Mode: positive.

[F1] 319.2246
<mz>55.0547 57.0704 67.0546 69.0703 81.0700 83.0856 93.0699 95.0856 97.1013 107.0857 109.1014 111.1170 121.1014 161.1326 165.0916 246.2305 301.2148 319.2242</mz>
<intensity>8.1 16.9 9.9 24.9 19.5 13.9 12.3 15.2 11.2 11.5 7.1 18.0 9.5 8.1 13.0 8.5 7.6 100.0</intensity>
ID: Ion formula C18H32NaO3+; adduct and structure open. Another ion of the same compound would help confirm this. Confidence 0.98. RT = 308 s.
Annotated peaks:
- 55.0547: C4H7+
- 57.0704: C4H9+
- 67.0546: C5H7+
- 69.0703: C5H9+
- 81.0700: C6H9+
- 83.0856: C6H11+
- 93.0699: C7H9+
- 95.0856: C7H11+
- 97.1013: C7H13+
- 107.0857: C8H11+
- 109.1014: C8H13+
- 111.1170: C8H15+
- 121.1014: C9H13+
- 161.1326: C12H17+
- 165.0916: C10H13O2+
- 301.2148: C18H30NaO2+ loss of H2O
- 319.2242: precursor

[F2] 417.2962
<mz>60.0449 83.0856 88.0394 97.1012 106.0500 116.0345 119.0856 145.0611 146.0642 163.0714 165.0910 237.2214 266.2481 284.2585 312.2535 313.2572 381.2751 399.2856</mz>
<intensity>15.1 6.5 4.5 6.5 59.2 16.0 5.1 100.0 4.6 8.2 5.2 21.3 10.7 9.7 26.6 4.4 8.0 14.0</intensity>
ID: C21H41N2O6+; most likely C21H40N2O6 as [M+H]+. No structure assigned. Confidence 1.00. RT = 310 s.
Annotated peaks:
- 60.0449: C2H6NO+
- 83.0856: C6H11+
- 88.0394: C3H6NO2+
- 97.1012: C7H13+
- 106.0500: C3H8NO3+
- 116.0345: C4H6NO3+
- 119.0856: C9H11+
- 145.0611: C5H9N2O3+
- 163.0714: C5H11N2O4+
- 165.0910: C10H13O2+
- 237.2214: C16H29O+
- 266.2481: C17H32NO+
- 284.2585: C17H34NO2+
- 312.2535: C18H34NO3+
- 381.2751: C21H37N2O4+ loss of 2 H2O
- 399.2856: C21H39N2O5+ loss of H2O
Ranked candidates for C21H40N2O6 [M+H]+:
- CCCCCCCCCCCCCC(O)CC(=O)NCC(=O)NC(CO)C(=O)O (in silico) (0.15)
- CC(C)CCCCCCCCCCC(O)CC(=O)NCC(=O)NC(CO)C(=O)O (in silico) (0.06)
- none of these (0.79)

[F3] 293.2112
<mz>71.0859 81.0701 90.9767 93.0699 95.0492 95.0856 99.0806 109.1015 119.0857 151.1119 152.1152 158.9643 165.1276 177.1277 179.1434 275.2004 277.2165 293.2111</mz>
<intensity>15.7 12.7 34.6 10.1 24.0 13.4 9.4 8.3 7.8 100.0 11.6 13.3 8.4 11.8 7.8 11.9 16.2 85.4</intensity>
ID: Ion formula C18H29O3+; adduct and structure open. Confidence 1.00. RT = 312 s.
Annotated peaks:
- 71.0859: C5H11+
- 81.0701: C6H9+
- 93.0699: C7H9+
- 95.0492: C6H7O+
- 95.0856: C7H11+
- 99.0806: C6H11O+
- 109.1015: C8H13+
- 119.0857: C9H11+
- 151.1119: C10H15O+
- 165.1276: C11H17O+
- 177.1277: C12H17O+
- 179.1434: C12H19O+
- 275.2004: C18H27O2+ loss of H2O
- 293.2111: precursor

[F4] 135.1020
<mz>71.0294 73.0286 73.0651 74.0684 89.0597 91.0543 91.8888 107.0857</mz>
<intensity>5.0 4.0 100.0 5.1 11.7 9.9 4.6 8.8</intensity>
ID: C6H15O3+; most likely C6H14O3 as [M+H]+. No structure assigned. Likely class: Organooxygen compounds. Confidence 0.96. RT = 313 s.
Annotated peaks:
- 73.0286: C3H5O2+ loss of C3H10O
- 73.0651: C4H9O+ loss of C2H6O2
- 89.0597: C4H9O2+ loss of C2H6O
Ranked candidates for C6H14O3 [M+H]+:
- 2-(2-Ethoxyethoxy)ethanol, CCOCCOCCO (0.62)
- none of these (0.38)

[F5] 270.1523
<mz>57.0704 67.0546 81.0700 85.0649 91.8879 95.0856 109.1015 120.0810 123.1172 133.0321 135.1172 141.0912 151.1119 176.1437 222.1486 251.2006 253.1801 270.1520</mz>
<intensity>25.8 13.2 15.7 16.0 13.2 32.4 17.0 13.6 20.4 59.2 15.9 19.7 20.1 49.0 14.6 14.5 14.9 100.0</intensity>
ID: C14H24NO2S+; most likely C14H23NO2S as [M+H]+. No structure assigned. Confidence 0.92. RT = 314 s.
Annotated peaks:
- 57.0704: C4H9+
- 67.0546: C5H7+
- 81.0700: C6H9+
- 85.0649: C5H9O+
- 95.0856: C7H11+
- 109.1015: C8H13+
- 120.0810: C8H10N+
- 123.1172: C9H15+
- 133.0321: C5H9O2S+
- 135.1172: C10H15+
- 141.0912: C8H13O2+
- 151.1119: C10H15O+
- 176.1437: C12H18N+ loss of C2H6O2S
- 222.1486: C13H20NO2+ loss of CH4S
- 270.1520: precursor

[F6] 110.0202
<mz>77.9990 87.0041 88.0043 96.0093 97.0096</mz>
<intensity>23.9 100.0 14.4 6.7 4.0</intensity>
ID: Unassigned. RT = 317 s

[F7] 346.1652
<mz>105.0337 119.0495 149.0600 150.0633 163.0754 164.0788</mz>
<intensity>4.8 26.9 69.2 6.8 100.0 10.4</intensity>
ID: Ion formula C19H24NO5+; adduct and structure open. Likely class: Benzene and substituted derivatives. Confidence 1.00. RT = 319 s.
Annotated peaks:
- 105.0337: C7H5O+
- 119.0495: C8H7O+
- 149.0600: C9H9O2+
- 163.0754: C10H11O2+

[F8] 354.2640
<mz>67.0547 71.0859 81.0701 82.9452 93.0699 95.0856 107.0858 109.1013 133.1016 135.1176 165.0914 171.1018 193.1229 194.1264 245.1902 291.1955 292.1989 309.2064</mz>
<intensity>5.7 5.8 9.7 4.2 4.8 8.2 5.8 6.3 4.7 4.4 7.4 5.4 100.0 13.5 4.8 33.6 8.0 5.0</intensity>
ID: C20H36NO4+; most likely C20H32O4 as [M+NH4]+. No structure assigned. Confidence 0.90. RT = 320 s.
Annotated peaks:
- 67.0547: C5H7+
- 71.0859: C5H11+
- 81.0701: C6H9+
- 93.0699: C7H9+
- 95.0856: C7H11+
- 107.0858: C8H11+
- 109.1013: C8H13+
- 133.1016: C10H13+
- 135.1176: C10H15+
- 165.0914: C10H13O2+
- 171.1018: C9H15O3+
- 193.1229: C12H17O2+
- 245.1902: C17H25O+
- 291.1955: C18H27O3+ loss of C2H9NO
- 309.2064: C18H29O4+ loss of C2H7N

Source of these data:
Source: Homo sapiens
Instrument: Q Exactive
Study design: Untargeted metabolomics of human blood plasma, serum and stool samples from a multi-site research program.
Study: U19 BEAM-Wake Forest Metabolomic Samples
